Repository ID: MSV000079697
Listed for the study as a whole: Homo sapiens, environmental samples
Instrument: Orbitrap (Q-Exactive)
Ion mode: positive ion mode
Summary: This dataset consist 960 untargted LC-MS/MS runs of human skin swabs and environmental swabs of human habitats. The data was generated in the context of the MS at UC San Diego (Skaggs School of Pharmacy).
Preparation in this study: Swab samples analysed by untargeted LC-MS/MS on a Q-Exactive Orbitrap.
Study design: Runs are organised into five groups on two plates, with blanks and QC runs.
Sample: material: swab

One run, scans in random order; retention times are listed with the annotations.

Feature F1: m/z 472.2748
[85.0289,100] <C4H5O2+>
[86.0322,5]
[87.0445,4] <C4H7O2+>
[89.0602,11] <C4H9O2+>
[91.0394,8] <C3H7O3+>
[97.0288,23] <C5H5O2+>
[99.0444,5] <C5H7O2+>
[103.0393,4] <C4H7O3+>
[109.0286,9] <C6H5O2+>
[127.0390,42] <C6H7O3+>
[133.0859,6]
[145.0494,77] <C6H9O4+>
[146.0528,6]
[163.0600,16] <C6H11O5+>
Annotation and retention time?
C20H42NO11+; most likely C20H38O11 as [M+NH4]+. No structure assigned. Confidence 0.99. It comes off at 3.3 min.
Chance of each structure for C20H38O11 [M+NH4]+: CCCCCCCCOC1OC(CO)C(OC2OC(CO)C(O)C(O)C2O)C(O)C1O, p=0.18; other, p=0.82

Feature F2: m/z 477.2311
[80.0549,1]
[83.0496,1] <C5H7O+>
[85.0652,1] <C5H9O+>
[87.0445,2] <C4H7O2+>
[89.0601,9] <C4H9O2+>
[95.0494,1] <C6H7O+>
[99.0444,1] <C5H7O2+>
[101.0600,1] <C5H9O2+>
[102.0680,1]
[107.0858,1] <C8H11+>
[111.0442,1] <C6H7O2+>
[124.0808,1]
[125.0961,1] <C8H13O+>
[133.0859,5]
[175.0984,1]
[177.1120,2] <C8H17O4+>
[185.0419,1] <C6H10NaO5+>
[185.0807,1] <C9H13O4+>
[315.1468,1]
[315.1826,2]
[316.1864,1]
[347.0943,9] <C12H20NaO10+ (C8H18O lost)>
[348.0979,1]
[447.3485,1]
[477.2311,100] <precursor>
Annotation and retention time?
C20H38NaO11+; most likely C20H38O11 as [M+Na]+. No structure assigned. Likely class: Fatty Acyls. This ion alone may not settle the call. Confidence 0.92. It comes off at 3.4 min.

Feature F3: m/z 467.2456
[81.0712,1]
[97.0064,4]
[99.0818,1]
[107.0507,1]
[139.0409,1]
[155.0725,1]
[163.0754,3] <C10H11O2+>
[164.0807,1]
[167.0703,5] <C9H11O3+>
[177.0674,18]
[178.0713,2]
[195.0809,3] <C14H11O+>
[195.1043,3]
[196.1077,1]
[209.0839,1]
[211.1001,1]
[213.1119,7] <C11H17O4+>
[214.1158,2]
[232.0702,3]
[255.0590,1]
[273.0649,16]
[274.0686,2]
[281.1391,1]
[287.1487,3]
[288.1573,1]
[371.1455,1]
[438.1538,1]
[449.2073,1]
[467.2463,100] <precursor>
Which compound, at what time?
C19H40NaO11+; most likely C19H40O11 as [M+Na]+. No structure assigned. Likely class: Glycerolipids. This ion alone may not settle the call. Confidence 0.91. It comes off at 2.1 min.

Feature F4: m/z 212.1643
[79.0556,5]
[81.0704,19] <C6H9+ (C6H13NO2 lost)>
[83.0861,26] <C6H11+ (C6H11NO2 lost)>
[85.0653,5] <C5H9O+ (C7H13NO lost)>
[93.0703,21] <C7H9+ (C5H13NO2 lost)>
[95.0859,14] <C7H11+ (C5H11NO2 lost)>
[97.0652,11] <C6H9O+ (C6H13NO lost)>
[97.1016,4] <C7H13+ (C5H9NO2 lost)>
[100.0760,7] <C5H10NO+ (C7H12O lost)>
[105.0339,5] <C7H5O+ (C5H17NO lost)>
[107.0858,23] <C8H11+ (C4H11NO2 lost)>
[109.1014,13] <C8H13+ (C4H9NO2 lost)>
[111.0807,13] <C7H11O+ (C5H11NO lost)>
[114.0916,6] <C6H12NO+ (C6H10O lost)>
[119.0856,5] <C9H11+ (C3H11NO2 lost)>
[121.1013,22] <C9H13+ (C3H9NO2 lost)>
[125.0962,11] <C8H13O+ (C4H9NO lost)>
[133.1011,4]
[135.1169,9] <C10H15+ (C2H7NO2 lost)>
[137.0960,18] <C9H13O+ (C3H9NO lost)>
[141.0911,4] <C8H13O2+ (C4H9N lost)>
[149.0597,7]
[149.1324,48] <C11H17+ (CH5NO2 lost)>
[150.0649,4]
[150.1358,8]
[153.0909,34] <C9H13O2+ (C3H9N lost)>
[159.1168,8] <C12H15+ (2 H2O + NH3 lost)>
[166.1590,53] <C11H20N+ (CH2O2 lost)>
[167.1453,16]
[167.1643,7]
[169.0859,9]
[177.1272,11] <C12H17O+ (H2O + NH3 lost)>
[184.1695,22] <C11H22NO+ (CO lost)>
[194.1572,6]
[195.1379,15] <C12H19O2+ (NH3 lost)>
[212.1643,100] <precursor>
Identity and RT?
Composition C12H22NO2+; not identified further. Confidence 1.00. It comes off at 3.4 min.

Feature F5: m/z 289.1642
[79.0548,5] <C6H7+>
[81.0704,9] <C6H9+>
[83.0497,14] <C5H7O+>
[83.0861,17] <C6H11+>
[91.0548,5] <C7H7+ (C7H18O6 lost)>
[93.0703,5] <C7H9+ (C7H16O6 lost)>
[95.0859,6] <C7H11+ (C7H14O6 lost)>
[97.1016,57] <C7H13+ (C7H12O6 lost)>
[98.1051,4]
[101.0601,70] <C5H9O2+ (C9H16O4 lost)>
[107.0858,13] <C8H11+ (C6H14O6 lost)>
[109.1016,4] <C8H13+ (C6H12O6 lost)>
[111.0443,80] <C6H7O2+ (C8H18O4 lost)>
[112.0478,7]
[121.1014,4] <C9H13+ (C5H12O6 lost)>
[125.0962,100] <C8H13O+ (C6H12O5 lost)>
[126.0996,10]
[129.0547,58] <C6H9O3+ (C8H16O3 lost)>
[130.0581,4]
[135.0803,4] <C9H11O+ (C5H14O5 lost)>
[143.1066,67] <C8H15O2+ (C6H10O4 lost)>
[144.1102,7]
[145.1013,4] <C11H13+ (C3H12O6 lost)>
[147.0651,45] <C6H11O4+ (C8H14O2 lost)>
[253.1431,18] <C14H21O4+ (2 H2O lost)>
[273.1878,5]
Annotation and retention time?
Composition C14H25O6+; not identified further. Confidence 0.99. It comes off at 3.6 min.

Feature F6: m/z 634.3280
[85.0289,100] <C4H5O2+>
[86.0323,5]
[87.0445,10] <C4H7O2+>
[89.0602,28] <C4H9O2+>
[91.0395,7] <C3H7O3+>
[97.0288,24] <C5H5O2+>
[99.0444,6] <C5H7O2+>
[103.0756,13] <C5H11O2+>
[109.0286,7] <C6H5O2+>
[127.0390,44] <C6H7O3+>
[133.0859,19]
[145.0494,97] <C6H9O4+>
[146.0527,8]
[147.1014,5] <C7H15O3+>
[163.0600,28] <C6H11O5+>
[177.1119,6] <C8H17O4+>
[325.1122,9] <C12H21O10+>
What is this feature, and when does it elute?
C26H52NO16+; most likely C26H48O16 as [M+NH4]+. No structure assigned. Confidence 0.99. It comes off at 3.1 min.
Chance of each structure for C26H48O16 [M+NH4]+: CCCCCCCCOC1OC(COC2OC(COC3OC(CO)C(O)C(O)C3O)C(O)C(O)C2O)C(O)C(O)C1O, p=0.09; CCCCCCCCOC1OC(COC2OC(CO)C(O)C(O)C2O)C(O)C(OC2OC(CO)C(O)C(O)C2O)C1O, p=0.07; CCCCCCCCOC1OC(CO)C(OC2OC(CO)C(OC3OC(CO)C(O)C(O)C3O)C(O)C2O)C(O)C1O, p=0.04; other, p=0.80

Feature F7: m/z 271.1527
[79.0548,19] <C6H7+ (C8H16O5 lost)>
[81.0704,21] <C6H9+ (C8H14O5 lost)>
[91.0546,16] <C7H7+ (C7H16O5 lost)>
[93.0703,43] <C7H9+ (C7H14O5 lost)>
[95.0859,14] <C7H11+ (C7H12O5 lost)>
[97.0652,14] <C6H9O+ (C8H14O4 lost)>
[100.0761,19]
[105.0702,17] <C8H9+ (C6H14O5 lost)>
[107.0858,17] <C8H11+ (C6H12O5 lost)>
[109.0650,7] <C7H9O+ (C7H14O4 lost)>
[111.0443,16] <C6H7O2+ (C8H16O3 lost)>
[119.0853,7] <C9H11+ (C5H12O5 lost)>
[123.0806,7] <C8H11O+ (C6H12O4 lost)>
[129.0699,14] <C10H9+ (C4H14O5 lost)>
[135.1168,8] <C10H15+ (C4H8O5 lost)>
[137.0598,14] <C8H9O2+ (C6H14O3 lost)>
[143.0853,6] <C11H11+ (C3H12O5 lost)>
[145.1011,9] <C11H13+ (C3H10O5 lost)>
[147.1167,33] <C11H15+ (C3H8O5 lost)>
[161.1324,14] <C12H17+ (C2H6O5 lost)>
[165.0698,8]
[171.1167,100] <C13H15+ (CH8O5 lost)>
[172.1200,18]
[173.1333,6] <C13H17+ (CH6O5 lost)>
[183.0804,9] <C13H11O+ (CH12O4 lost)>
[189.1272,42] <C13H17O+ (CH6O4 lost)>
[190.1305,8]
[199.1116,8] <C14H15O+ (H8O4 lost)>
[207.1378,71] <C13H19O2+ (CH2O2 + H2O lost)>
[208.1413,12]
[211.0752,10]
[217.1224,56] <C14H17O2+ (3 H2O lost)>
[218.1252,10]
[235.1325,39] <C14H19O3+ (2 H2O lost)>
[236.1362,9]
[253.1430,6] <C14H21O4+ (H2O lost)>
Which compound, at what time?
C14H23O5+; most likely C14H22O5 as [M+H]+. No structure assigned. Confidence 0.94. It comes off at 3.4 min.

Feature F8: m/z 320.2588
[81.0705,4] <C6H9+>
[83.0504,2]
[85.0289,13] <C4H5O2+>
[85.0662,2]
[91.0547,46] <C7H7+>
[92.0588,3]
[93.0713,3]
[95.0496,3] <C6H7O+>
[95.0860,5] <C7H11+>
[97.0296,3]
[99.0446,5] <C5H7O2+>
[105.0714,3]
[107.0859,5] <C8H11+>
[109.0652,3] <C7H9O+>
[109.1014,3] <C8H13+>
[111.0818,3]
[119.0858,9] <C9H11+>
[121.1027,2]
[123.0820,4]
[125.0975,3]
[127.0391,5]
[133.1012,4]
[135.0807,4] <C9H11O+ (C11H23NO lost)>
[135.1183,3]
[145.0499,4]
[145.1030,2]
[147.1187,3]
[149.0981,2]
[176.0704,3]
[228.1957,22] <C13H26NO2+ (C7H8 lost)>
[229.1991,4]
[233.1559,3]
[285.1890,2]
[303.1636,4]
[303.2010,4]
[320.2580,100] <precursor>
Annotation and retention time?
C20H34NO2+; most likely C20H34NO2 as [M]+. No structure assigned. Confidence 0.90. It comes off at 3.7 min.
Chance of each structure for C20H34NO2 [M]+: C[N+](C)(CCCCCCCCCCC(=O)O)Cc1ccccc1 (in silico), p=0.21; other, p=0.79

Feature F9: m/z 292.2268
[91.0546,46] <C7H7+>
[92.0579,4]
[99.0444,2] <C5H7O2+ (C13H23N lost)>
[127.1117,3] <C8H15O+ (C10H15NO lost)>
[200.1643,25] <C11H22NO2+ (C7H8 lost)>
[201.1676,4]
[292.2266,100] <precursor>
What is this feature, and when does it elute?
C18H30NO2+; most likely C18H30NO2 as [M]+. No structure assigned. Confidence 0.92. It comes off at 3.0 min.
Chance of each structure for C18H30NO2 [M]+: C[N+](C)(CCCCCCCCC(=O)O)Cc1ccccc1 (in silico), p=0.21; other, p=0.79

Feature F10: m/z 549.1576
[87.0446,4] <C4H7O2+>
[89.0602,22] <C4H9O2+>
[90.0635,1]
[99.0457,1]
[101.0601,2] <C5H9O2+>
[103.0757,9] <C5H11O2+>
[133.0859,15]
[134.0895,1]
[145.0876,1]
[147.1014,4] <C7H15O3+>
[177.1120,3] <C8H17O4+>
[181.0496,6] <C9H9O4+>
[207.0627,1] <C9H12NaO4+>
[207.1408,1]
[220.0343,3] <C9H9NaO5+•>
[221.0445,1] <C11H9O5+>
[365.0911,1]
[516.2820,2]
[516.7947,1]
[549.1567,100] <precursor>
Which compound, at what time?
C24H30NaO13+; most likely C24H30O13 as [M+Na]+. No structure assigned. Likely class: Tannins. Confidence 0.94. It comes off at 2.9 min.

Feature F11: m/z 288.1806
[97.1016,4] <C7H13+ (C7H13NO5 lost)>
[100.0760,100] <C5H10NO+ (C9H16O4 lost)>
[101.0793,7]
[118.0864,28] <C5H12NO2+ (C9H14O3 lost)>
[125.0963,6] <C8H13O+ (C6H13NO4 lost)>
[189.1120,10] <C9H17O4+ (C5H9NO lost)>
[191.0386,6]
[200.0439,5]
[225.1477,7] <C13H21O3+ (CH5NO2 lost)>
[243.1622,5]
[270.1696,25] <C14H24NO4+ (H2O lost)>
[271.1734,5]
Which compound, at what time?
C14H26NO5+; most likely C14H25NO5 as [M+H]+. No structure assigned. Confidence 0.94. It comes off at 3.4 min.

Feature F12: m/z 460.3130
[87.0446,13] <C4H7O2+>
[89.0602,100] <C4H9O2+>
[90.0634,5]
[103.0757,35] <C5H11O2+>
[131.0704,4] <C6H11O3+>
[133.0859,69]
[134.0892,6]
[147.0470,5]
[147.1015,18] <C7H15O3+>
[152.0705,8] <C8H10NO2+>
[158.0810,10] <C7H12NO3+>
[170.0810,21] <C8H12NO3+>
[177.1120,20] <C8H17O4+>
[181.0495,28] <C9H9O4+>
[191.0730,5]
[191.1275,6] <C9H19O4+>
[308.1122,6]
[443.2865,6] <C20H43O10+ (NH3 lost)>
What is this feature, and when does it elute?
Composition C20H46NO10+; not identified further. Confidence 1.00. It comes off at 2.6 min.

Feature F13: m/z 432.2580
[79.0535,6] <C6H7+>
[81.0692,6] <C6H9+>
[83.0848,7] <C6H11+>
[89.0590,15] <C4H9O2+>
[93.0692,7] <C7H9+>
[95.0484,6] <C6H7O+>
[95.0848,6] <C7H11+>
[97.1004,20] <C7H13+>
[99.0433,8] <C5H7O2+>
[107.0859,21] <C8H11+>
[109.1015,7] <C8H13+>
[121.0747,8]
[123.0443,8] <C7H7O2+>
[123.0806,6] <C8H11O+>
[124.1123,8] <C8H14N+>
[125.0962,39] <C8H13O+>
[133.0859,9]
[135.0805,19] <C9H11O+>
[142.1227,8] <C8H16NO+>
[152.1069,5] <C9H14NO+>
[153.0909,16] <C9H13O2+>
[163.0388,5] <C9H7O3+>
[170.1174,100] <C9H16NO2+>
[171.1020,5] <C9H15O3+>
[171.1208,12]
[181.0493,9] <C9H9O4+>
[188.1282,5] <C9H18NO3+>
[189.1118,22] <C9H17O4+>
[215.1266,6]
[227.1275,39] <C12H19O4+>
[228.1313,7]
[244.1539,11] <C12H22NO4+ (C9H16O4 lost)>
[245.1380,17] <C12H21O5+ (C9H17NO3 lost)>
[397.2322,5]
[414.2487,30] <C21H36NO7+ (H2O lost)>
[415.2521,12]
Identity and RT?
C21H38NO8+; most likely C21H37NO8 as [M+H]+. No structure assigned. Confidence 0.91. It comes off at 3.7 min.
